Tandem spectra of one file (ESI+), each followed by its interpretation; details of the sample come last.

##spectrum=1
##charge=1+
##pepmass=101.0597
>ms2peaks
55.001	0.319
57.057	0.039
58.990	0.050
71.071	0.283
73.049	0.099
83.050	1.000 [C5H7O+]
$$$$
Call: Ion formula C5H9O2+; adduct and structure open. RT 8.1 min. Energy setting: 35.
Chance of each structure for C5H8O2 [M+H]+: 4-pentenoic acid, C=CCCC(=O)O (0.10); Coffee furanone, CC1OCCC1=O (0.04); not listed (0.86)

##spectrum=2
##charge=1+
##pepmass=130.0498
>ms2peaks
84.008	1.000 [C3H2NO2+]
85.085	0.069
101.995	0.027
111.014	0.045
113.093	0.031
$$$$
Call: Ion formula C5H8NO3+; adduct and structure open. RT 9.2 min. Energy setting: 35.

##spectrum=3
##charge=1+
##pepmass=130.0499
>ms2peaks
84.007	1.000 [C3H2NO2+]
102.069	0.029
$$$$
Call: Ion formula C5H8NO3+; adduct and structure open. RT 9.7 min. Energy setting: 35.

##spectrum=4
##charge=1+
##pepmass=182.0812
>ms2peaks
136.087	0.268
137.127	0.026
141.986	0.036
165.055	1.000 [C9H9O3+]
166.045	0.083
$$$$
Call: Ion formula C9H12NO3+; adduct and structure open. RT 10.6 min. Energy setting: 35.

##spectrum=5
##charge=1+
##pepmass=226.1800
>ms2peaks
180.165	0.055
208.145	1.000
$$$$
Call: Ion formula C13H24NO2+; adduct and structure open. Another ion of the same compound would help confirm this. RT 31.6 min. Energy setting: 35.

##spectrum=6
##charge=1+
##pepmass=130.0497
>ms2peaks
84.009	1.000 [C3H2NO2+]
102.120	0.030
112.085	0.020
$$$$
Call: Ion formula C5H8NO3+; adduct and structure open. RT 31.9 min. Energy setting: 35.

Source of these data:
Listed for the study as a whole: Physcomitrium patens, blank sample
Mass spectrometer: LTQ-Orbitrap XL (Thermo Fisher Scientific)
Sample metadata: tissue: gametophore; organism: Physcomitrium patens; strain: Gransden
Data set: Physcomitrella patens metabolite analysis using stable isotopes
